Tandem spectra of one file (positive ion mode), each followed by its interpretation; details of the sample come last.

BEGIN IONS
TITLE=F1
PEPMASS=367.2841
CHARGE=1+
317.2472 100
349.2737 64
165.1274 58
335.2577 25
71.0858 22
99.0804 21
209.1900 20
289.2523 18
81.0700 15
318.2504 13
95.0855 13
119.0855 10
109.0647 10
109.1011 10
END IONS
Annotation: The ion is C22H39O4+. Elutes at 5.3 min.
Peaks:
  349.2737 = C22H37O3+ loss of H2O
  335.2577 = C21H35O3+ loss of CH4O
  317.2472 = C21H33O2+ loss of CH6O2
  289.2523 = C20H33O+ loss of C2H6O3
  209.1900 = C14H25O+ loss of C8H14O3
  165.1274 = C11H17O+
  119.0855 = C9H11+
  109.1011 = C8H13+
  109.0647 = C7H9O+
  99.0804 = C6H11O+
  95.0855 = C7H11+
  81.0700 = C6H9+
  71.0858 = C5H11+

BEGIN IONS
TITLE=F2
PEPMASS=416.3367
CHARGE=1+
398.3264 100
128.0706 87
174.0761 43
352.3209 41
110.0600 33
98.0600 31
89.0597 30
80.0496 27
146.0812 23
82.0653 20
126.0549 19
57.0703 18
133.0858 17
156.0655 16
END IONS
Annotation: The ion is C23H46NO5+. Elutes at 5.3 min.
Peaks:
  398.3264 = C23H44NO4+ loss of H2O
  352.3209 = C22H42NO2+ loss of CH2O2 + H2O
  174.0761 = C7H12NO4+
  156.0655 = C7H10NO3+
  146.0812 = C6H12NO3+
  128.0706 = C6H10NO2+
  126.0549 = C6H8NO2+
  110.0600 = C6H8NO+
  98.0600 = C5H8NO+
  82.0653 = C5H8N+
  80.0496 = C5H6N+
  57.0703 = C4H9+

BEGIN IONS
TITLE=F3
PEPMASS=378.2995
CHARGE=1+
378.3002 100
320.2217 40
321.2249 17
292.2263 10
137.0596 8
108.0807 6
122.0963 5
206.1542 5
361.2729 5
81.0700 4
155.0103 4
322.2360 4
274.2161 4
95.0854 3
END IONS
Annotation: The ion is C23H40NO3+. Elutes at 5.3 min.
Peaks:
  378.3002 = precursor
  361.2729 = C23H37O3+ loss of NH3
  322.2360 = C19H32NO3+ loss of C4H8
  320.2217 = C19H30NO3+ loss of C4H10
  292.2263 = C18H30NO2+ loss of C5H10O
  274.2161 = C18H28NO+ loss of C5H12O2
  206.1542 = C13H20NO+ loss of C10H20O2
  137.0596 = C8H9O2+
  122.0963 = C8H12N+
  108.0807 = C7H10N+
  95.0854 = C7H11+
  81.0700 = C6H9+

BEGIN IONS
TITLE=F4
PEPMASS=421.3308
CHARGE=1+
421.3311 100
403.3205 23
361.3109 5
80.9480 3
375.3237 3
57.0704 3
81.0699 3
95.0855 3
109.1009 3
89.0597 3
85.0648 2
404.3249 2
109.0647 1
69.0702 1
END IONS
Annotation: The ion is C26H45O4+. Elutes at 5.3 min.
Peaks:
  421.3311 = precursor
  403.3205 = C26H43O3+ loss of H2O
  361.3109 = C24H41O2+ loss of C2H4O2
  109.1009 = C8H13+
  109.0647 = C7H9O+
  95.0855 = C7H11+
  85.0648 = C5H9O+
  81.0699 = C6H9+
  69.0702 = C5H9+
  57.0704 = C4H9+

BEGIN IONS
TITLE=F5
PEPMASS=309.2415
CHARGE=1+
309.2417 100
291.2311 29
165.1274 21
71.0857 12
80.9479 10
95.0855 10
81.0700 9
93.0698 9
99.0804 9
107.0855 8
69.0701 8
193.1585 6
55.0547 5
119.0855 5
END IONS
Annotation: Ion C19H33O3+, likely [M+H]+ of C19H32O3; structure open. Elutes at 5.3 min.
Structure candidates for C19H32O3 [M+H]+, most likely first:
  CCCCCc1cc(C)c(CCCCCCCCC(=O)O)o1 (0.30)
  8-(3,4-dimethyl-5-pentylfuran-2-yl)octanoic acid, CCCCCc1oc(CCCCCCCC(=O)O)c(C)c1C (0.03)
  not listed (0.67)
Peaks:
  309.2417 = precursor
  291.2311 = C19H31O2+ loss of H2O
  193.1585 = C13H21O+ loss of C6H12O2
  165.1274 = C11H17O+ loss of C8H16O2
  119.0855 = C9H11+ loss of C10H22O3
  107.0855 = C8H11+
  99.0804 = C6H11O+
  95.0855 = C7H11+
  93.0698 = C7H9+
  81.0700 = C6H9+
  71.0857 = C5H11+
  69.0701 = C5H9+
  55.0547 = C4H7+

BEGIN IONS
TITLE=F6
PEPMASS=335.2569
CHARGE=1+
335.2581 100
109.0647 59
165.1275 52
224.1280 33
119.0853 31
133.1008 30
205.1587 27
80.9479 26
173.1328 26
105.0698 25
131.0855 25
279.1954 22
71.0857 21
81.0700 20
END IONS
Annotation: The ion is C21H35O3+. Possibly an in-source product of F1. Elutes at 5.3 min.
Peaks:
  335.2581 = precursor
  279.1954 = C17H27O3+ loss of C4H8
  205.1587 = C14H21O+ loss of C7H14O2
  173.1328 = C13H17+ loss of C8H18O3
  165.1275 = C11H17O+ loss of C10H18O2
  133.1008 = C10H13+
  131.0855 = C10H11+
  119.0853 = C9H11+
  109.0647 = C7H9O+
  105.0698 = C8H9+
  81.0700 = C6H9+
  71.0857 = C5H11+

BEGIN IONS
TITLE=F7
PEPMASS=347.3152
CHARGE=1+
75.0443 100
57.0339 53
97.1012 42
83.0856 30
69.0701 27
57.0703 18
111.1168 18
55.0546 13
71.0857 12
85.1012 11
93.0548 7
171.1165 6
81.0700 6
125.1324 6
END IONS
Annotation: Ion C20H43O4+, likely [M+H]+ of C20H42O4; structure open. Elutes at 5.3 min.
Structure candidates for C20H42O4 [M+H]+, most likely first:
  3-(2-hydroxyheptadecoxy)propane-1,2-diol, CCCCCCCCCCCCCCCC(O)COCC(O)CO (0.05)
  1-O-(2R-methoxy-hexadecyl)-glycerol, CCCCCCCCCCCCCCC(COCC(O)CO)OC (0.05)
  not listed (0.90)
Peaks:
  125.1324 = C9H17+
  111.1168 = C8H15+
  97.1012 = C7H13+
  93.0548 = C3H9O3+
  85.1012 = C6H13+
  83.0856 = C6H11+
  81.0700 = C6H9+
  75.0443 = C3H7O2+
  71.0857 = C5H11+
  69.0701 = C5H9+
  57.0703 = C4H9+
  57.0339 = C3H5O+
  55.0546 = C4H7+

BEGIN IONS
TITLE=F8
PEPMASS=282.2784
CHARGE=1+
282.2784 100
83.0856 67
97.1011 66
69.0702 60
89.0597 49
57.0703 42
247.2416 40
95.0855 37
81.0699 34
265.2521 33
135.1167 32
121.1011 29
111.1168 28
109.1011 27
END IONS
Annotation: The ion is C18H36NO+. Likely class: Fatty Acyls. Elutes at 5.3 min.
Peaks:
  282.2784 = precursor
  265.2521 = C18H33O+ loss of NH3
  247.2416 = C18H31+ loss of H2O + NH3
  135.1167 = C10H15+ loss of C8H21NO
  121.1011 = C9H13+ loss of C9H23NO
  111.1168 = C8H15+ loss of C10H21NO
  109.1011 = C8H13+ loss of C10H23NO
  97.1011 = C7H13+ loss of C11H23NO
  95.0855 = C7H11+ loss of C11H25NO
  83.0856 = C6H11+ loss of C12H25NO
  81.0699 = C6H9+
  69.0702 = C5H9+
  57.0703 = C4H9+

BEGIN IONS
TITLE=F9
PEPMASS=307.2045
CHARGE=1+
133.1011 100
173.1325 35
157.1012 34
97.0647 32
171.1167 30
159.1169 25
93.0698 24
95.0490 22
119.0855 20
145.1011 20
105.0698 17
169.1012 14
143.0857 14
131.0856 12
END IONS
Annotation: The ion is C22H27O+. Elutes at 5.4 min.
Peaks:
  173.1325 = C13H17+ loss of C9H10O
  171.1167 = C13H15+ loss of C9H12O
  169.1012 = C13H13+ loss of C9H14O
  159.1169 = C12H15+ loss of C10H12O
  157.1012 = C12H13+ loss of C10H14O
  145.1011 = C11H13+ loss of C11H14O
  143.0857 = C11H11+ loss of C11H16O
  133.1011 = C10H13+ loss of C12H14O
  131.0856 = C10H11+ loss of C12H16O
  119.0855 = C9H11+ loss of C13H16O
  105.0698 = C8H9+
  97.0647 = C6H9O+
  95.0490 = C6H7O+
  93.0698 = C7H9+

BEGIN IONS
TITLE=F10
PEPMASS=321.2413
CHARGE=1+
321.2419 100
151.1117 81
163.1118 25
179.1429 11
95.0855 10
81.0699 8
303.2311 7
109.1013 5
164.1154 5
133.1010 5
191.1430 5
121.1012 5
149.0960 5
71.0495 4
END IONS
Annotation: The ion is C20H33O3+. Elutes at 5.4 min.
Peaks:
  321.2419 = precursor
  303.2311 = C20H31O2+ loss of H2O
  191.1430 = C13H19O+ loss of C7H14O2
  179.1429 = C12H19O+ loss of C8H14O2
  163.1118 = C11H15O+ loss of C9H18O2
  151.1117 = C10H15O+ loss of C10H18O2
  149.0960 = C10H13O+ loss of C10H20O2
  133.1010 = C10H13+ loss of C10H20O3
  121.1012 = C9H13+
  109.1013 = C8H13+
  95.0855 = C7H11+
  81.0699 = C6H9+
  71.0495 = C4H7O+

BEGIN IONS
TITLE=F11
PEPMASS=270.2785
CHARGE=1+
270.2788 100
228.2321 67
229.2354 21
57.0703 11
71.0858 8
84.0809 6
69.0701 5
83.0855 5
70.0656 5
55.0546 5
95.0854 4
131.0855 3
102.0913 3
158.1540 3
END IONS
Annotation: Ion C17H36NO+, likely [M+H]+ of C17H35NO; structure open. Elutes at 5.4 min.
Peaks:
  270.2788 = precursor
  228.2321 = C14H30NO+ loss of C3H6
  158.1540 = C9H20NO+ loss of C8H16
  102.0913 = C5H12NO+ loss of C12H24
  95.0854 = C7H11+ loss of C10H25NO
  84.0809 = C5H10N+ loss of C12H26O
  83.0855 = C6H11+ loss of C11H25NO
  71.0858 = C5H11+ loss of C12H25NO
  70.0656 = C4H8N+
  69.0701 = C5H9+
  57.0703 = C4H9+
  55.0546 = C4H7+

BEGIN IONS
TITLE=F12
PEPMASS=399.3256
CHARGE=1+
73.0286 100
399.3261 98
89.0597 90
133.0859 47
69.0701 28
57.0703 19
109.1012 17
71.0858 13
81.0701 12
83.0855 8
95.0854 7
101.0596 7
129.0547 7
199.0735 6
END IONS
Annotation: The ion is C27H43O2+. Likely class: Steroids and steroid derivatives. Elutes at 5.4 min.
Structure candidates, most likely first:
  3-hydroxy-5-cholestenoic acid, CC(CCCC(C)C1CCC2C3CC=C4CC(O)CCC4(C)C3CCC12C)C(=O)O as [M+H-H2O]+ (0.09)
  3beta,12alpha-Dihydroxy-5beta-cholestan-26-oic acid, CC(CCCC(C)C1CCC2C3CCC4CC(O)CCC4(C)C3CC(O)C12C)C(=O)O as [M+H-2H2O]+ (0.04)
  3beta,7beta-Dihydroxy-5beta-cholestan-26-oic acid, CC(CCCC(C)C1CCC2C3C(O)CC4CC(O)CCC4(C)C3CCC12C)C(=O)O as [M+H-2H2O]+ (0.03)
  not listed (0.84)
Peaks:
  399.3261 = precursor
  109.1012 = C8H13+
  101.0596 = C5H9O2+
  95.0854 = C7H11+
  83.0855 = C6H11+
  81.0701 = C6H9+
  73.0286 = C3H5O2+
  71.0858 = C5H11+
  69.0701 = C5H9+
  57.0703 = C4H9+

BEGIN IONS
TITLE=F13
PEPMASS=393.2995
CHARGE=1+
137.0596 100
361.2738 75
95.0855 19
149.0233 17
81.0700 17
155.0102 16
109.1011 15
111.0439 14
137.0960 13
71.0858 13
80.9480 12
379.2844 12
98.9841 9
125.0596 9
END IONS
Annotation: Ion C24H41O4+, likely [M+H]+ of C24H40O4; structure open. Elutes at 5.4 min.
Peaks:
  379.2844 = C23H39O4+ loss of CH2
  361.2738 = C23H37O3+ loss of CH4O
  149.0233 = C8H5O3+
  137.0960 = C9H13O+
  137.0596 = C8H9O2+
  125.0596 = C7H9O2+
  111.0439 = C6H7O2+
  109.1011 = C8H13+
  95.0855 = C7H11+
  81.0700 = C6H9+
  71.0858 = C5H11+

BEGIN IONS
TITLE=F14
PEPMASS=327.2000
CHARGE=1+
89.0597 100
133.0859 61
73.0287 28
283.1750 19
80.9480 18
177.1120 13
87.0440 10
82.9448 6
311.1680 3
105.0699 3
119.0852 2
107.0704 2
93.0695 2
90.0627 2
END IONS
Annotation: The ion is C14H31O8+. Likely class: Organooxygen compounds. Possibly formed in the source. Elutes at 5.4 min.
Peaks:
  283.1750 = C12H27O7+ loss of C2H4O
  177.1120 = C8H17O4+ loss of C6H14O4
  133.0859 = C6H13O3+ loss of C8H18O5
  89.0597 = C4H9O2+
  87.0440 = C4H7O2+
  73.0287 = C3H5O2+

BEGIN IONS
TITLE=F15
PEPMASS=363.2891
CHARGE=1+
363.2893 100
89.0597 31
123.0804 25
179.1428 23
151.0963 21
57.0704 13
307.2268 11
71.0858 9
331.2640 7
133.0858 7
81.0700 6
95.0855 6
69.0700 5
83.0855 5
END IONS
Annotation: The ion is C23H39O3+. Elutes at 5.5 min.
Structure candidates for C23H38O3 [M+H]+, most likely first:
  methyl 11-(3,4-dimethyl-5-pentylfuran-2-yl)undec-10-enoate, CCCCCc1oc(C=CCCCCCCCCC(=O)OC)c(C)c1C (0.19)
  not listed (0.81)
Peaks:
  363.2893 = precursor
  331.2640 = C22H35O2+ loss of CH4O
  307.2268 = C19H31O3+ loss of C4H8
  179.1428 = C12H19O+ loss of C11H20O2
  123.0804 = C8H11O+
  95.0855 = C7H11+
  83.0855 = C6H11+
  81.0700 = C6H9+
  71.0858 = C5H11+
  69.0700 = C5H9+
  57.0704 = C4H9+

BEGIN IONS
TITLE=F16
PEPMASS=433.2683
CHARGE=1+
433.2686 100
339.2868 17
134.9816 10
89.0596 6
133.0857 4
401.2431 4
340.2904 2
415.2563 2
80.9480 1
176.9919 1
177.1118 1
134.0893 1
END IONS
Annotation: Ion C20H43NaO6P+, likely [M+Na]+ of C20H43O6P; structure open. Elutes at 5.5 min.
Structure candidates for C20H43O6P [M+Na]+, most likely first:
  mlpa(O-16:0), CCCCCCCCCCCCCCCCOCC(O)COP(=O)(O)OC (0.48)
  2,3-dioctoxypropyl methyl hydrogen phosphate, CCCCCCCCOCC(COP(=O)(O)OC)OCCCCCCCC (0.05)
  not listed (0.47)
Peaks:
  433.2686 = precursor
  415.2563 = C20H41NaO5P+ loss of H2O
  401.2431 = C19H39NaO5P+ loss of CH4O
  339.2868 = C19H40NaO3+ loss of CH3O3P
  176.9919 = C3H7NaO5P+
  134.9816 = CH5NaO4P+
  133.0857 = C6H13O3+
  89.0596 = C4H9O2+

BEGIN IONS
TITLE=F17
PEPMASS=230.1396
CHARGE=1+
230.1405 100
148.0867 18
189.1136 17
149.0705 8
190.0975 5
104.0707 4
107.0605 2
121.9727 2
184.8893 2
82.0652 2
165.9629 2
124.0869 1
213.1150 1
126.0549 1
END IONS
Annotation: The ion is C12H16N5+. Elutes at 5.6 min.
Peaks:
  230.1405 = precursor
  189.1136 = C10H13N4+ loss of C2H3N
  149.0705 = C6H7N5+•
  148.0867 = C8H10N3+ loss of C4H6N2
  124.0869 = C6H10N3+ loss of C6H6N2
  107.0605 = C6H7N2+ loss of C6H9N3
  82.0652 = C5H8N+ loss of C7H8N4

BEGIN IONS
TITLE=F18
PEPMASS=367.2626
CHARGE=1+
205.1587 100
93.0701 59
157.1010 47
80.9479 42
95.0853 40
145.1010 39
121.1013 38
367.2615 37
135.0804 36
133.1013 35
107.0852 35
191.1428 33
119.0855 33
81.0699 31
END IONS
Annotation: The ion is C25H35O2+. Elutes at 5.6 min.
Structure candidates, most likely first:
  CC(C=O)=CC=CC=C(C)C=CC=C(C)C=CC1(O)C(C)(C)CCCC1(C)O as [M+H-H2O]+ (0.20)
  CC(C=O)=CC=CC=C(C)C=CC=C(C)C1C=C2C(C)(C)CCCC2(C)O1 as [M+H]+ (0.08)
  3-hydroxy-12'-apo-beta-carotenal, CC(C=O)=CC=CC=C(C)C=CC=C(C)C=CC1=C(C)CC(O)CC1(C)C as [M+H]+ (0.03)
  not listed (0.69)
Peaks:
  367.2615 = precursor
  205.1587 = C14H21O+ loss of C11H14O
  191.1428 = C13H19O+ loss of C12H16O
  157.1010 = C12H13+
  145.1010 = C11H13+
  135.0804 = C9H11O+
  133.1013 = C10H13+
  121.1013 = C9H13+
  119.0855 = C9H11+
  107.0852 = C8H11+
  95.0853 = C7H11+
  93.0701 = C7H9+
  81.0699 = C6H9+

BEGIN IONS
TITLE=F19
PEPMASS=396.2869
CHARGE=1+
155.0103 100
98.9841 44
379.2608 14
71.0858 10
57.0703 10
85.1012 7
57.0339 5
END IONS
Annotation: The ion is C19H43NO5P+. Elutes at 5.6 min.
Structure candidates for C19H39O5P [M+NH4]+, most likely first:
  CCCCCCCCCCCCCCCCOCC1COP(=O)(O)O1 (0.18)
  not listed (0.82)
Peaks:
  379.2608 = C19H40O5P+ loss of NH3
  155.0103 = C3H8O5P+
  98.9841 = H4O4P+
  85.1012 = C6H13+
  71.0858 = C5H11+
  57.0703 = C4H9+
  57.0339 = C3H5O+

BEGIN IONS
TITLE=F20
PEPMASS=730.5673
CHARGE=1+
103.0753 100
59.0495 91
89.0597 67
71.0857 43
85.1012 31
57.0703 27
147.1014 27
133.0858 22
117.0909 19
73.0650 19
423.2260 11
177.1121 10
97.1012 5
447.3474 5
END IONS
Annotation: Ion C37H80NO12+, likely [M+NH4]+ of C37H76O12; structure open. Likely class: Organooxygen compounds. Elutes at 5.7 min.
Structure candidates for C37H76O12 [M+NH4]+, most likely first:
  CCCCCCCCCCCCCCOCCOCCOCCOCCOCCOCCOCCOCCOCCOCCOCCOC (in silico) (0.19)
  CCCCCCCCCCCCCCCOCCOCCOCCOCCOCCOCCOCCOCCOCCOCCOCCO (0.05)
  not listed (0.76)
Peaks:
  177.1121 = C8H17O4+
  147.1014 = C7H15O3+
  133.0858 = C6H13O3+
  117.0909 = C6H13O2+
  103.0753 = C5H11O2+
  97.1012 = C7H13+
  89.0597 = C4H9O2+
  85.1012 = C6H13+
  73.0650 = C4H9O+
  71.0857 = C5H11+
  59.0495 = C3H7O+
  57.0703 = C4H9+

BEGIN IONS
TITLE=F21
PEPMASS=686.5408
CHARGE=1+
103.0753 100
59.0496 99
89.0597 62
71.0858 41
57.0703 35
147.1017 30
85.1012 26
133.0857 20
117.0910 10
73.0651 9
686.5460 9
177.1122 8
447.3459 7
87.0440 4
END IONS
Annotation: Ion C35H76NO11+, likely [M+NH4]+ of C35H72O11; structure open. Likely class: Organooxygen compounds. Elutes at 5.7 min.
Structure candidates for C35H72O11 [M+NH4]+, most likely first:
  CCCCCCCCCCCCCCOCCOCCOCCOCCOCCOCCOCCOCCOCCOCCOC (in silico) (0.19)
  CCCCCCCCCCCCCCCOCCOCCOCCOCCOCCOCCOCCOCCOCCOCCO (0.05)
  not listed (0.76)
Peaks:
  686.5460 = precursor
  177.1122 = C8H17O4+
  147.1017 = C7H15O3+
  133.0857 = C6H13O3+
  117.0910 = C6H13O2+
  103.0753 = C5H11O2+
  89.0597 = C4H9O2+
  87.0440 = C4H7O2+
  85.1012 = C6H13+
  73.0651 = C4H9O+
  71.0858 = C5H11+
  59.0496 = C3H7O+
  57.0703 = C4H9+

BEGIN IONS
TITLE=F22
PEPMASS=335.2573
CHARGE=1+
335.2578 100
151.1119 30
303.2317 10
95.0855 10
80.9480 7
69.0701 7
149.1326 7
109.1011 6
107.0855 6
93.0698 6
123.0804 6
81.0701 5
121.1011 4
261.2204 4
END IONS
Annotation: The ion is C21H35O3+. Elutes at 5.7 min.
Peaks:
  335.2578 = precursor
  303.2317 = C20H31O2+ loss of CH4O
  261.2204 = C18H29O+ loss of C3H6O2
  151.1119 = C10H15O+ loss of C11H20O2
  149.1326 = C11H17+ loss of C10H18O3
  123.0804 = C8H11O+
  121.1011 = C9H13+
  109.1011 = C8H13+
  107.0855 = C8H11+
  95.0855 = C7H11+
  93.0698 = C7H9+
  81.0701 = C6H9+
  69.0701 = C5H9+

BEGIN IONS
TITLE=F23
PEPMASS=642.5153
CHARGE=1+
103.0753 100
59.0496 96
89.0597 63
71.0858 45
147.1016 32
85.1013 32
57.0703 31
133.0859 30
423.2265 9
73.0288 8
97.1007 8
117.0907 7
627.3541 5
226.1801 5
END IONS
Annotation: Ion C33H72NO10+, likely [M+NH4]+ of C33H68O10; structure open. Likely class: Organooxygen compounds. Elutes at 5.7 min.
Structure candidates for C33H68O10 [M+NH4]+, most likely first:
  CCCCCCCCCCCCCCOCCOCCOCCOCCOCCOCCOCCOCCOCCOC (in silico) (0.22)
  not listed (0.78)
Peaks:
  226.1801 = C13H24NO2+
  147.1016 = C7H15O3+
  133.0859 = C6H13O3+
  117.0907 = C6H13O2+
  103.0753 = C5H11O2+
  97.1007 = C7H13+
  89.0597 = C4H9O2+
  85.1013 = C6H13+
  73.0288 = C3H5O2+
  71.0858 = C5H11+
  59.0496 = C3H7O+
  57.0703 = C4H9+

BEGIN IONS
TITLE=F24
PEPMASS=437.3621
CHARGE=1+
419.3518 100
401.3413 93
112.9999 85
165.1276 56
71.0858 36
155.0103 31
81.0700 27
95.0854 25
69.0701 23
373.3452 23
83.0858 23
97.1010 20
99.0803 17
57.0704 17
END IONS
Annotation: The ion is C27H49O4+. Elutes at 5.7 min.
Peaks:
  419.3518 = C27H47O3+ loss of H2O
  401.3413 = C27H45O2+ loss of 2 H2O
  373.3452 = C26H45O+ loss of CH2O2 + H2O
  165.1276 = C11H17O+
  99.0803 = C6H11O+
  97.1010 = C7H13+
  95.0854 = C7H11+
  83.0858 = C6H11+
  81.0700 = C6H9+
  71.0858 = C5H11+
  69.0701 = C5H9+
  57.0704 = C4H9+

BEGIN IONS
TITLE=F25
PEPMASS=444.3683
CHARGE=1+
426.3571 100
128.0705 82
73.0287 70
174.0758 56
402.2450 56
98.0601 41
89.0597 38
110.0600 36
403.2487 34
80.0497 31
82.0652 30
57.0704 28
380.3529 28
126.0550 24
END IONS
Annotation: Ion C25H50NO5+, likely [M+H]+ of C25H49NO5; structure open. Elutes at 5.8 min.
Peaks:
  426.3571 = C25H48NO4+ loss of H2O
  380.3529 = C24H46NO2+ loss of CH2O2 + H2O
  174.0758 = C7H12NO4+
  128.0705 = C6H10NO2+
  126.0550 = C6H8NO2+
  110.0600 = C6H8NO+
  98.0601 = C5H8NO+
  82.0652 = C5H8N+
  80.0497 = C5H6N+
  73.0287 = C3H5O2+
  57.0704 = C4H9+

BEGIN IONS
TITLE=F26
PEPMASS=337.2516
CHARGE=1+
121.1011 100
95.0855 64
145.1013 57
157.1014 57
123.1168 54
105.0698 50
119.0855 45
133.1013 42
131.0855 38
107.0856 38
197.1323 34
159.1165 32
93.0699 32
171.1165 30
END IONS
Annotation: Ion formula probably C24H33O+. Elutes at 5.8 min.
Peaks:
  197.1323 = C15H17+ loss of C9H16O
  171.1165 = C13H15+ loss of C11H18O
  159.1165 = C12H15+ loss of C12H18O
  157.1014 = C12H13+ loss of C12H20O
  145.1013 = C11H13+ loss of C13H20O
  133.1013 = C10H13+
  131.0855 = C10H11+
  123.1168 = C9H15+
  121.1011 = C9H13+
  119.0855 = C9H11+
  107.0856 = C8H11+
  105.0698 = C8H9+
  95.0855 = C7H11+
  93.0699 = C7H9+

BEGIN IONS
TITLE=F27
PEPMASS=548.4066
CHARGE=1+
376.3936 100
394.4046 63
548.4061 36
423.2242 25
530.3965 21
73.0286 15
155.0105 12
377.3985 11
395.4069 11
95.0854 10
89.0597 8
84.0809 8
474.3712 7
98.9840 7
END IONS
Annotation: [M+H]+ of LPE O-24:2, C29H58NO6P. Elutes at 5.9 min.
Peaks:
  548.4061 = precursor
  530.3965 = C29H57NO5P+ loss of H2O
  474.3712 = C26H53NO4P+ loss of C3H6O2
  394.4046 = C26H52NO+ loss of C3H7O5P
  376.3936 = C26H50N+ loss of C3H9O6P
  155.0105 = C3H8O5P+
  98.9840 = H4O4P+
  95.0854 = C7H11+
  84.0809 = C5H10N+
  73.0286 = C3H5O2+

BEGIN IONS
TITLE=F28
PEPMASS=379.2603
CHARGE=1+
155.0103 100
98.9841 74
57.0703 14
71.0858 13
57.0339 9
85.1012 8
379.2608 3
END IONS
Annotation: Ion C19H40O5P+, likely [M+H]+ of C19H39O5P; structure open. Elutes at 5.9 min.
Peaks:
  379.2608 = precursor
  155.0103 = C3H8O5P+
  98.9841 = H4O4P+
  85.1012 = C6H13+
  71.0858 = C5H11+
  57.0703 = C4H9+
  57.0339 = C3H5O+

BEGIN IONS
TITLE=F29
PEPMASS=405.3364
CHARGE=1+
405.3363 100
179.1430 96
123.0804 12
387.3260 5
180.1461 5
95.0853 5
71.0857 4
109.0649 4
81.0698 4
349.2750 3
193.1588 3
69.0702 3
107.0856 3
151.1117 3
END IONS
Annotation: The ion is C26H45O3+. Elutes at 6.0 min.
Peaks:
  405.3363 = precursor
  387.3260 = C26H43O2+ loss of H2O
  179.1430 = C12H19O+
  123.0804 = C8H11O+
  109.0649 = C7H9O+
  95.0853 = C7H11+
  71.0857 = C5H11+

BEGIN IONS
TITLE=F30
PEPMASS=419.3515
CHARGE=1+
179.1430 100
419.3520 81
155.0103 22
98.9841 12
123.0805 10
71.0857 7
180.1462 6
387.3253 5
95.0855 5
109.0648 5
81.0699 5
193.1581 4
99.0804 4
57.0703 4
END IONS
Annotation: The ion is C27H47O3+. Elutes at 6.0 min.
Peaks:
  419.3520 = precursor
  387.3253 = C26H43O2+ loss of CH4O
  193.1581 = C13H21O+
  179.1430 = C12H19O+
  123.0805 = C8H11O+
  109.0648 = C7H9O+
  99.0804 = C6H11O+
  95.0855 = C7H11+
  81.0699 = C6H9+
  71.0857 = C5H11+
  57.0703 = C4H9+

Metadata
Source given for the study: environmental samples
MS platform: Q Exactive
Preparation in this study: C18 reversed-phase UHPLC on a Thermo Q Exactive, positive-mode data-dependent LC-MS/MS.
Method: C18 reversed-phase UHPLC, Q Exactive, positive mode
Dataset: EMP 500 Metabolomics
Tags: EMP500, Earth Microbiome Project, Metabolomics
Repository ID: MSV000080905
